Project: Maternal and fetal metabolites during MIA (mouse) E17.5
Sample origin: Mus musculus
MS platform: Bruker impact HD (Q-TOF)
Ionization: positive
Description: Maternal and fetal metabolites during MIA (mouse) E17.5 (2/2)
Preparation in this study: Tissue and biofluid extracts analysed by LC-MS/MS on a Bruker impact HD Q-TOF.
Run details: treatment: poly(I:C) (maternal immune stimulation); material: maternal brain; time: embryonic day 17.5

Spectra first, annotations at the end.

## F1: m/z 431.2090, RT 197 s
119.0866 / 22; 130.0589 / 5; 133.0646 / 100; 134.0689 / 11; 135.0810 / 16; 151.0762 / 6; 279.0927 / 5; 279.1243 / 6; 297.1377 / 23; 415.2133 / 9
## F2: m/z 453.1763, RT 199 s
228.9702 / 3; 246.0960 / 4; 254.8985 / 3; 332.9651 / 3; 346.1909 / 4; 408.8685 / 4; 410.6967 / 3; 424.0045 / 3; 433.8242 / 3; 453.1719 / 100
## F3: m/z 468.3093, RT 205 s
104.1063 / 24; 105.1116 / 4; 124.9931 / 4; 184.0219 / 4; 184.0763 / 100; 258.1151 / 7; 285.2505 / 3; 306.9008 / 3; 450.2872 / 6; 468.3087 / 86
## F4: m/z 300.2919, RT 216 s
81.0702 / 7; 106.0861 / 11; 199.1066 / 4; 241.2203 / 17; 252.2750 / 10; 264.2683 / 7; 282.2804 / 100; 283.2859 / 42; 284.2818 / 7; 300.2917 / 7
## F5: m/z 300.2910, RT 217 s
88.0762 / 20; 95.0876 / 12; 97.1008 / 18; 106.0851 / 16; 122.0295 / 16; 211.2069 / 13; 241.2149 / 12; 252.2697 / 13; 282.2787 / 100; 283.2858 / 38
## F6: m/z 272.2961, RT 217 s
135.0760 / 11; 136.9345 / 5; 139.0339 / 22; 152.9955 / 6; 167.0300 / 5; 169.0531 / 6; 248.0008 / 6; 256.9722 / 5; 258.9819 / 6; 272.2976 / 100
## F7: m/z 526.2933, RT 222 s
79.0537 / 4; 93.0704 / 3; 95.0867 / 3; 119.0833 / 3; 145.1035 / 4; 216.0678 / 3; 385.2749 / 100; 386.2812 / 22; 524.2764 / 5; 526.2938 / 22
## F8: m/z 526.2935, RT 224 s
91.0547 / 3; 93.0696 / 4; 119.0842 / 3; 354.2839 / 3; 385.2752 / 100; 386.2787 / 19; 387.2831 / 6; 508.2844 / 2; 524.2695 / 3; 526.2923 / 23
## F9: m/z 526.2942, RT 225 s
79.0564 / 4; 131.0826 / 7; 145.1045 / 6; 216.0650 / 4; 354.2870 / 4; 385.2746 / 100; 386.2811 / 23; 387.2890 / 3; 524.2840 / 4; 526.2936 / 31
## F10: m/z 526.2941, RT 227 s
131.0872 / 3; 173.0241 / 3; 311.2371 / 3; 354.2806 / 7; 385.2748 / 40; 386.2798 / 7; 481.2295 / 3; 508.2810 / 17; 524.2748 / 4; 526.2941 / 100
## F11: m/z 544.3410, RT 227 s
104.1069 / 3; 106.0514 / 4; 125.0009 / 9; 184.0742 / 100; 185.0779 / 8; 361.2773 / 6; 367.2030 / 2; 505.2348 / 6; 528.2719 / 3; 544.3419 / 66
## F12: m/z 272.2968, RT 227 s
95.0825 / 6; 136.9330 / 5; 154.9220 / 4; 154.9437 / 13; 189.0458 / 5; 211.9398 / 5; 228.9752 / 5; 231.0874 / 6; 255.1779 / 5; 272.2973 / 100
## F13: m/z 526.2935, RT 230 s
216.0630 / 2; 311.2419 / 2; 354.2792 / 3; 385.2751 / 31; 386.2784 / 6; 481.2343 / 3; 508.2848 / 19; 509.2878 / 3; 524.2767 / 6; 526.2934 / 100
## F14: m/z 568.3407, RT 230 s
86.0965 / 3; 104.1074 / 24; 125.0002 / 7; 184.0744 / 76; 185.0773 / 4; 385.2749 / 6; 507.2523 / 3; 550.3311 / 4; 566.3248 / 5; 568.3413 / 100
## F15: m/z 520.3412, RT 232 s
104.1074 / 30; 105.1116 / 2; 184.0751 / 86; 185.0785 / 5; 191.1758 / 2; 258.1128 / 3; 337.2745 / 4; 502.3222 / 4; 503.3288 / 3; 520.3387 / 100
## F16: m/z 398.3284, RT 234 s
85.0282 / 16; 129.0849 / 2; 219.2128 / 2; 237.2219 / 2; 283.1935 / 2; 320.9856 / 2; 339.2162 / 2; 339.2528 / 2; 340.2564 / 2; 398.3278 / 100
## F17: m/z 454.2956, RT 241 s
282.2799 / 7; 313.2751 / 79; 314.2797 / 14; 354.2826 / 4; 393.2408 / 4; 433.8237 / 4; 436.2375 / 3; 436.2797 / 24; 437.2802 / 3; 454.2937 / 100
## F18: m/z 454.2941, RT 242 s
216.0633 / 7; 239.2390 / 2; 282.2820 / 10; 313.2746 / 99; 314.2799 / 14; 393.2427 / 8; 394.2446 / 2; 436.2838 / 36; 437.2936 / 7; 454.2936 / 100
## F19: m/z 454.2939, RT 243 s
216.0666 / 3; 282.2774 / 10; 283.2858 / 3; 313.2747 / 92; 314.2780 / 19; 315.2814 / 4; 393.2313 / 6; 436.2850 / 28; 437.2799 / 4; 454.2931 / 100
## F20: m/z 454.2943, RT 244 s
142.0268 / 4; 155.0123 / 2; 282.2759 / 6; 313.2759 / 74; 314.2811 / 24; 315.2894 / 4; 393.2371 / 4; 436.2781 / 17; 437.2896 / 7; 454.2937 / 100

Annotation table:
F1 (431.2090): C24H31O7+; most likely C24H30O7 as [M+H]+. No structure assigned.
Peak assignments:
  119.0866: C9H11+
  133.0646: C9H9O+
  135.0810: C9H11O+
  151.0762: C9H11O2+
  279.1243: C15H19O5+
F2 (453.1763): Unassigned.
F3 (468.3093): The ion is C22H47NO7P+.
Peak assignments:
  104.1063: C5H14NO+
  184.0763: C12H10NO+
  468.3087: precursor
F4 (300.2919): The ion is C18H38NO2+.
Peak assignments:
  81.0702: C6H9+
  106.0861: C4H12NO2+
  264.2683: C18H34N+ (2 H2O lost)
  282.2804: C18H36NO+ (H2O lost)
  300.2917: precursor
F5 (300.2910): The ion is C18H38NO2+.
Peak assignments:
  88.0762: C4H10NO+
  97.1008: C7H13+
  106.0851: C4H12NO2+
  211.2069: C14H27O+ (C4H11NO lost)
  241.2149: C15H29O2+ (C3H9N lost)
  252.2697: C17H34N+ (CH4O2 lost)
  282.2787: C18H36NO+ (H2O lost)
F6 (272.2961): No annotation.
F7 (526.2933): Fragments are those of a lysophosphatidylethanolamine. Mass fits LPE 22:6, C27H44NO7P, as [M+H]+.
Peak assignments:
  79.0537: C6H7+
  385.2749: C25H37O3+
  526.2938: precursor
F8 (526.2935): LPE 22:6, C27H44NO7P, [M+H]+; lysophosphatidylethanolamine by its class-specific fragments. The chain is known only by its carbons and double bonds.
Peak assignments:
  93.0696: C7H9+
  385.2752: C25H37O3+
  526.2923: precursor
F9 (526.2942): Level 3: LPE 22:6 | C27H44NO7P | [M+H]+.
Peak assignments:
  216.0650: C12H10NO3+
  385.2746: C25H37O3+
  386.2811: C21H41NO3P+
  526.2936: precursor
F10 (526.2941): Level 3: LPE 22:6 | C27H44NO7P | [M+H]+. The chain is known only by its carbons and double bonds.
Peak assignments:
  311.2371: C22H31O+
  354.2806: C24H36NO+
  385.2748: C25H37O3+
  508.2810: C27H43NO6P+ (H2O lost)
  526.2941: precursor
F11 (544.3410): Fragments are those of a lysophosphatidylcholine. Mass fits LPC 20:4, C28H50NO7P, as [M+H]+.
Peak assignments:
  125.0009: C2H6O4P+
  184.0742: C5H15NO4P+
  544.3419: precursor
F12 (272.2968): Unassigned.
F13 (526.2935): LPE 22:6, C27H44NO7P, [M+H]+; lysophosphatidylethanolamine by its class-specific fragments.
Peak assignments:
  216.0630: C5H15NO6P+
  385.2751: C25H37O3+
  481.2343: C25H38O7P+ (C2H7N lost)
  508.2848: C27H43NO6P+ (H2O lost)
  526.2934: precursor
F14 (568.3407): Lipid: LPC 22:6 (C30H50NO7P, [M+H]+).
Peak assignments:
  86.0965: C5H12N+
  104.1074: C5H14NO+
  125.0002: C2H6O4P+
  385.2749: C25H37O3+
  550.3311: C30H49NO6P+ (H2O lost)
  568.3413: precursor
F15 (520.3412): Level 3: LPC 18:2 | C26H50NO7P | [M+H]+.
Peak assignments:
  104.1074: C5H14NO+
  184.0751: C12H10NO+
  337.2745: C21H37O3+
  520.3387: precursor
F16 (398.3284): The ion is C23H44NO4+. Likely class: Fatty Acyls.
Peak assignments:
  85.0282: C4H5O2+
  237.2219: C16H29O+
  339.2528: C20H35O4+ (C3H9N lost)
  398.3278: precursor
F17 (454.2956): [M+H]+ of LPE 16:0, C21H44NO7P (rule-based lipid annotation). The spectrum gives chain length, not branching or attachment site.
Peak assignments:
  282.2799: C18H36NO+
  313.2751: C19H37O3+
  393.2408: C19H38O6P+ (C2H7NO lost)
  436.2797: C21H43NO6P+ (H2O lost)
  454.2937: precursor
F18 (454.2941): Level 3: LPE 16:0 | C21H44NO7P | [M+H]+.
Peak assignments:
  216.0633: C5H15NO6P+
  313.2746: C19H37O3+
  393.2427: C19H38O6P+ (C2H7NO lost)
  436.2838: C21H43NO6P+ (H2O lost)
F19 (454.2939): [M+H]+ of LPE 16:0, C21H44NO7P (rule-based lipid annotation).
Peak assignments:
  282.2774: C18H36NO+
  313.2747: C19H37O3+
  436.2850: C21H43NO6P+ (H2O lost)
  454.2931: precursor
F20 (454.2943): Lipid: LPE 16:0 (C21H44NO7P, [M+H]+). The spectrum gives chain length, not branching or attachment site.
Peak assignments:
  142.0268: C2H9NO4P+
  313.2759: C19H37O3+
  315.2894: C19H39O3+
  454.2937: precursor
